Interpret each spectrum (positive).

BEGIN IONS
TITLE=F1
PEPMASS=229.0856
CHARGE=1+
229.0859 100 C14H13O3+ (precursor)
175.0392 15 C10H7O3+ loss of C4H6
214.0622 7
159.0432 6 C10H7O2+ loss of C4H6O
187.0362 5
142.0840 3
189.0550 3 C11H9O3+ loss of C3H4
211.0701 3
213.0543 3 C13H9O3+ loss of CH4
131.0491 2 C9H7O+ loss of C5H6O2
218.0182 2
185.0619 2
143.0857 2 C11H11+ loss of C3H2O3
155.0606 2
END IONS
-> Ion formula C14H13O3+; adduct and structure open. (p = 1.00). Eluted at 22 s.
Structure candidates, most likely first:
  Marmesin, CC(C)(O)C1Cc2cc3ccc(=O)oc3cc2O1 as [M+H-H2O]+ 0.09
  2-prop-1-en-2-yl-2,3-dihydrofuro[2,3-g]chromen-6-one, C=C(C)C1Cc2cc3oc(=O)ccc3cc2O1 as [M+H]+ 0.07
  not listed 0.84

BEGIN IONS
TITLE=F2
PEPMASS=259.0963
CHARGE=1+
259.0965 100 C15H15O4+ (precursor)
229.0488 28 C13H9O4+ loss of C2H6
205.0501 10 C11H9O4+ loss of C4H6
227.0687 9 C14H11O3+ loss of CH4O
189.0505 7
127.0385 6 C6H7O3+ loss of C9H8O
231.0993 6 C14H15O3+ loss of CO
144.1007 6
201.0488 5
243.1067 4
243.0637 4 C14H11O4+ loss of CH4
213.0107 4
183.0788 4 C13H11O+ loss of C2H4O3
203.0839 3
END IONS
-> Ion formula C15H15O4+; adduct and structure open. (p = 0.99). Eluted at 23 s.
Structure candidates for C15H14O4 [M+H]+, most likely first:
  5-Methoxyseselin, COc1cc2c(c3oc(=O)ccc13)C=CC(C)(C)O2 0.10
  Xanthoxyletin, COc1c2c(cc3oc(=O)ccc13)OC(C)(C)C=C2 0.06
  4-methoxy-8,8-dimethylpyrano[2,3-f]chromen-2-one, COc1cc(=O)oc2c3c(ccc12)OC(C)(C)C=C3 0.05
  not listed 0.79

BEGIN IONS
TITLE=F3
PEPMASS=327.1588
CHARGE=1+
327.1579 100 C20H23O4+ (precursor)
271.0977 38 C16H15O4+ loss of C4H8
239.0700 22 C15H11O3+ loss of C5H12O
297.1103 20 C18H17O4+ loss of C2H6
217.0480 12 C12H9O4+ loss of C8H14
255.0693 11
253.0850 10 C16H13O3+ loss of C4H10O
271.0158 9
287.8974 8
325.0876 8
207.0341 7
308.8990 6
298.9135 6
210.0786 6
END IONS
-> Ion formula C20H23O4+; adduct and structure open. (p = 0.92). Eluted at 36 s.

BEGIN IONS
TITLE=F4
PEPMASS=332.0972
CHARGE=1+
105.0323 100 C7H5O+
297.0590 55 C13H13O8+ loss of H2O + NH3
149.0601 21 C9H9O2+ loss of C4H9NO7
123.0429 17 C7H7O2+
106.0382 12
147.0310 11
167.0030 7
315.0656 6
279.0407 6
313.1920 6
317.0847 6
269.0636 6 C12H13O7+ loss of CH5NO2
155.1079 5
267.0952 5
END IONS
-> C13H18NO9+; most likely C13H14O9 as [M+NH4]+. No structure assigned. (p = 0.95). Eluted at 69 s.
Structure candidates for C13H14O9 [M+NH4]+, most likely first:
  2-benzoyloxy-3,4,5-trihydroxyhexanedioic acid, O=C(OC(C(=O)O)C(O)C(O)C(O)C(=O)O)c1ccccc1 0.50
  O=C(OC(C(O)C(=O)O)C(O)C(O)C(=O)O)c1ccccc1 (in silico) 0.04
  not listed 0.46

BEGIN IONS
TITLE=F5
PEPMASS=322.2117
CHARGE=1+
322.2115 100 C17H28N3O3+ (precursor)
177.0551 74 C10H9O3+ loss of C7H19N3
234.1120 56 C13H16NO3+ loss of C4H12N2
305.1855 20 C17H25N2O3+ loss of NH3
145.0280 18 C9H5O2+ loss of C8H23N3O
235.1172 12
155.1152 8
178.0545 6
251.1245 6
146.1653 5 C7H20N3+ loss of C10H8O3
299.0932 4
90.1156 3
117.0330 3
101.0613 2
END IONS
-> C17H28N3O3+; most likely C17H27N3O3 as [M+H]+. No structure assigned. Class: Phenols. (p = 0.95). Eluted at 75 s.
Structure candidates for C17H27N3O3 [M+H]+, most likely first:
  COc1cc(C=CC(=O)NCCCNCCCCN)ccc1O (in silico) 0.18
  COc1cc(C=CC(=O)NCCCCNCCCN)ccc1O 0.15
  not listed 0.67

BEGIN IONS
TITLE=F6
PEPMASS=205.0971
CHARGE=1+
188.0699 100 C11H10NO2+ loss of NH3
146.0600 30 C9H8NO+ loss of C2H5NO
205.0976 29 C11H13N2O2+ (precursor)
189.0729 11
144.0788 7
159.0923 6 C10H11N2+ loss of CH2O2
142.0648 4
170.0581 4 C11H8NO+ loss of H2O + NH3
188.0301 3
END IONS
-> [M+H]+, C11H12N2O2, NC(Cc1c[nH]c2ccccc12)C(=O)O, Tryptophan [level 2] The isomer O=C(O)CNCc1c[nH]c2ccccc12 fits about as well. Class: Organoheterocyclic compounds > Indoles and derivatives. Eluted at 77 s.

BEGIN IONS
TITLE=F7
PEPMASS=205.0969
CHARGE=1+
188.0698 100 C11H10NO2+ loss of NH3
205.0976 28 C11H13N2O2+ (precursor)
146.0595 21 C9H8NO+ loss of C2H5NO
189.0733 11
118.0637 8 C8H8N+ loss of C3H5NO2
144.0810 5 C10H10N+ loss of CH3NO2
159.0916 5 C10H11N2+ loss of CH2O2
170.0594 3 C11H8NO+ loss of H2O + NH3
END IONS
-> C11H12N2O2, seen as [M+H]+. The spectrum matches Tryptophan, NC(Cc1c[nH]c2ccccc12)C(=O)O (MSI level 2). Alternative with the same formula: O=C(O)CNCc1c[nH]c2ccccc12. Belongs to Organoheterocyclic compounds > Indoles and derivatives. Eluted at 78 s.

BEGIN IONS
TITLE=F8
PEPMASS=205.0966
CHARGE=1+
188.0703 100 C11H10NO2+ loss of NH3
205.0959 28 C11H13N2O2+ (precursor)
146.0603 22 C9H8NO+ loss of C2H5NO
132.0809 7 C9H10N+ loss of C2H3NO2
118.0653 7 C8H8N+ loss of C3H5NO2
189.0710 7
144.0791 6 C10H10N+ loss of CH3NO2
159.0902 5 C10H11N2+ loss of CH2O2
170.0595 4 C11H8NO+ loss of H2O + NH3
END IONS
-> [M+H]+ of Tryptophan (C11H12N2O2); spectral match. NC(Cc1c[nH]c2ccccc12)C(=O)O Could also be O=C(O)CNCc1c[nH]c2ccccc12. Class: Organoheterocyclic compounds / Indoles and derivatives. Eluted at 80 s.

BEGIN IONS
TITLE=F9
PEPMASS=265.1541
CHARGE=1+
177.0537 100 C10H9O3+ feruloyl acylium
265.1540 80 C14H21N2O3+ (precursor)
145.0279 24 C9H5O2+ loss of C5H16N2O
178.0587 10
89.1064 5 C4H13N2+ loss of C10H8O3
149.0587 5 C9H9O2+ loss of C5H12N2O
248.1299 4
117.0334 4 C8H5O+ loss of C6H16N2O2
END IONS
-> Level 2: Feruloylputrescine | C14H20N2O3 | [M+H]+ | COc1cc(C=CC(=O)NCCCCN)ccc1O. (Phenylpropanoids and polyketides > Cinnamic acids and derivatives). Eluted at 84 s.

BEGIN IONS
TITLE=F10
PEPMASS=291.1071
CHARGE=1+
127.0377 100 C6H7O3+ loss of C6H12O5
231.0481 41 C9H11O7+ loss of C3H8O
99.0433 13 C5H7O2+ loss of C7H12O6
85.0282 13 C4H5O2+
213.0385 11 C9H9O6+ loss of C3H10O2
81.0328 9 C5H5O+
109.0269 7 C6H5O2+ loss of C6H14O6
128.0396 5
105.0170 4 C3H5O4+ loss of C9H14O4
267.0010 4
291.1071 3 C12H19O8+ (precursor)
145.0505 3
END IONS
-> Ion formula C12H19O8+; adduct and structure open. Class: Organooxygen compounds. (p = 1.00). Eluted at 85 s.
Structure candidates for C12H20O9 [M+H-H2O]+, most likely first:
  CC(C)OC1OC(COC(=O)CC(=O)O)C(O)C(O)C1O (in silico) 0.18
  not listed 0.82

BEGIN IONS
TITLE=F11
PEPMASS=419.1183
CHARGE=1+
171.0658 100 C8H11O4+
145.0486 85 C6H9O4+
195.0655 73 C10H11O4+
127.0387 72 C6H7O3+
237.0744 60 C12H13O5+ loss of C5H10O7
213.0752 55 C10H13O5+
177.0554 35 C10H9O3+
383.0962 31 C17H19O10+ loss of 2 H2O
105.0173 30 C3H5O4+
85.0273 27 C4H5O2+
189.0353 25
279.0848 25 C14H15O6+ loss of C3H8O6
109.0261 22
163.0400 22
END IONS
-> C17H23O12+; most likely C17H22O12 as [M+H]+. No structure assigned. Class: Organooxygen compounds. (p = 0.95). Eluted at 87 s.
Structure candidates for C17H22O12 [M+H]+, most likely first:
  COc1cc(OC2OC(COC(=O)CC(=O)O)C(O)C(O)C2O)cc(OC)c1O (in silico) 0.10
  COc1cc(OC2OC(COC(=O)CC(=O)O)C(O)C(O)C2O)cc(O)c1OC (in silico) 0.03
  not listed 0.87

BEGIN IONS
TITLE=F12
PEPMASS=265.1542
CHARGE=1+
177.0540 100 C10H9O3+ feruloyl acylium
265.1543 95 C14H21N2O3+ (precursor)
145.0276 24 C9H5O2+ loss of C5H16N2O
178.0577 10
248.1270 7 C14H18NO3+ loss of NH3
149.0593 5 C9H9O2+ loss of C5H12N2O
117.0327 4 C8H5O+ loss of C6H16N2O2
89.1068 3 C4H13N2+ loss of C10H8O3
END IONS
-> [M+H]+ of Feruloylputrescine (C14H20N2O3); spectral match. COc1cc(C=CC(=O)NCCCCN)ccc1O. Compound class: Phenylpropanoids and polyketides > Cinnamic acids and derivatives. Eluted at 95 s.

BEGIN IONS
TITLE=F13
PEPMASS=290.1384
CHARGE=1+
290.1381 100 C16H20NO4+ (precursor)
230.1181 52 C14H16NO2+ loss of C2H4O2
202.0856 39 C12H12NO2+ loss of C4H8O2
272.1279 22 C16H18NO3+ loss of H2O
172.0757 18 C11H10NO+ loss of C5H10O3
200.0695 8 C12H10NO2+ loss of C4H10O2
216.1026 7 C13H14NO2+ loss of C3H6O2
144.0793 6 C10H10N+ loss of C6H10O4
244.1326 6 C15H18NO2+ loss of CH2O2
231.1221 6
239.0934 4
260.1266 4
232.0967 3 C13H14NO3+ loss of C3H6O
231.0535 3
END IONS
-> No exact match. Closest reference: Dubinidine, COc1c2c(nc3ccccc13)OC(C(C)(O)CO)C2 ([M+H]+ 276.1230), shifted by +14.0157 (+CH2). Ion C16H20NO4+, neutral C16H19NO4. The formula is firmer than the structure. Eluted at 96 s.

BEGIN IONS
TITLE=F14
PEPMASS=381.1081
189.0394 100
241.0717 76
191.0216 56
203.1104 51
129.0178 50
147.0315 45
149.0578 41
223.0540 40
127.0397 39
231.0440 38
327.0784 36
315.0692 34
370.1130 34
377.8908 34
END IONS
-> No confident match or formula. Eluted at 96 s.

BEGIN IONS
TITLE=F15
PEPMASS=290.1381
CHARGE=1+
290.1377 100 C16H20NO4+ (precursor)
230.1164 23 C14H16NO2+ loss of C2H4O2
202.0851 17 C12H12NO2+ loss of C4H8O2
272.1276 12 C16H18NO3+ loss of H2O
172.0751 8 C11H10NO+ loss of C5H10O3
200.0708 6 C12H10NO2+ loss of C4H10O2
244.1313 4 C15H18NO2+ loss of CH2O2
285.0116 3
144.0800 3 C10H10N+ loss of C6H10O4
231.1218 3
216.1008 2 C13H14NO2+ loss of C3H6O2
273.1266 2
203.0857 2
174.0900 2 C11H12NO+ loss of C5H8O3
END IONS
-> C16H20NO4+; most likely C16H19NO4 as [M+H]+. No structure assigned. Class: Quinolines and derivatives. (p = 0.97). Eluted at 98 s.

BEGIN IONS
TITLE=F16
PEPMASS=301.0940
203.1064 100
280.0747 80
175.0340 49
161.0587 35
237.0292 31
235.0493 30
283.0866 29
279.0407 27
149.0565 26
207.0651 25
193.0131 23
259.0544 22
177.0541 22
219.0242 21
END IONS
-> No confident match or formula. Eluted at 114 s.

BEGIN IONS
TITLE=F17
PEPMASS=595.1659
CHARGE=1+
595.1629 100 C27H31O15+ (precursor)
457.1139 46
325.0711 45 C18H13O6+
577.1522 42 C27H29O14+ loss of H2O
379.0802 31
337.0721 30 C19H13O6+
355.0810 27 C19H15O7+
295.0592 23 C17H11O5+
439.0981 20
409.0939 19 C15H21O13+ loss of C12H10O2
559.1440 19 C27H27O13+ loss of 2 H2O
391.0802 17
403.0857 17 C16H19O12+ loss of C11H12O3
475.1230 16 C23H23O11+ loss of C4H8O4
END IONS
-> C27H30O15, seen as [M+H]+. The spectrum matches Vicenin 2, O=c1cc(-c2ccc(O)cc2)oc2c(C3OC(CO)C(O)C(O)C3O)c(O)c(C3OC(CO)C(O)C(O)C3O)c(O)c12 (MSI level 2). (Phenylpropanoids and polyketides / Flavonoids). Eluted at 114 s.

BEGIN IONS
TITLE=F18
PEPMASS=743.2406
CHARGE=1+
273.0757 100 C15H13O5+
274.0775 22
435.1291 20
147.0650 14 C6H11O4+
581.1796 13 C27H33O14+ loss of C6H10O5
315.0868 8 C17H15O6+
85.0283 8 C4H5O2+
129.0531 8 C6H9O3+
419.1331 8 C21H23O9+
153.0166 7 C7H5O4+
195.0255 6
740.2372 5
417.1155 4 C21H21O9+
165.0176 4
END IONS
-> C33H43O19+; most likely C33H42O19 as [M+H]+. No structure assigned. Class: Flavonoids. (p = 0.96). Eluted at 121 s.

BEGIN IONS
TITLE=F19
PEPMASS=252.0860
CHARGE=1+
206.0808 100 C11H12NO3+ loss of CH2O2
120.0799 43 C8H10N+ loss of C4H4O5
252.0850 18 C12H14NO5+ (precursor)
207.0852 11
234.0749 10 C12H12NO4+ loss of H2O
146.0607 9 C9H8NO+ loss of C3H6O4
188.0691 9 C11H10NO2+ loss of CH2O2 + H2O
192.0663 3
END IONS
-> Ion formula C12H14NO5+; adduct and structure open. Class: Carboxylic acids and derivatives. (p = 1.00). Eluted at 123 s.

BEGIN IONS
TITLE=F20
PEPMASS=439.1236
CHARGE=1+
151.0386 100 C8H7O3+
313.0916 29 C14H17O8+ loss of C6H6O3
169.0511 15
152.0405 12
127.0373 9 C6H7O3+
295.0795 9 C14H15O7+ loss of C6H8O4
177.0479 5
128.0422 5
279.0914 4
301.0910 4 C13H17O8+ loss of C7H6O3
145.0481 4
237.0316 4
120.0824 4
217.0529 3
END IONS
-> C20H23O11+; most likely C20H22O11 as [M+H]+. No structure assigned. Class: Tannins. (p = 0.95). Eluted at 125 s.
Structure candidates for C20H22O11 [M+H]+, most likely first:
  COc1cc(C(=O)OCC2OC(Oc3cc(O)cc(O)c3)C(O)C(O)C2O)ccc1O 0.24
  COc1cc(C(=O)OCC2OC(Oc3c(C)occc3=O)C(O)C(O)C2O)ccc1O (in silico) 0.15
  not listed 0.61

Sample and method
Species: Citrus sinensis
MS platform: maXis 4G
Preparation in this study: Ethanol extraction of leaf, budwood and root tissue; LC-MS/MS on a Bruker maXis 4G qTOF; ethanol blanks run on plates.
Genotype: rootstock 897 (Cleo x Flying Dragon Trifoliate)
Health: Non-Survivor
Disease rating: 3
Setting: orchard grove
Material: Budwood
Strain: Ruby Red scion
Extract: ethanol
Project: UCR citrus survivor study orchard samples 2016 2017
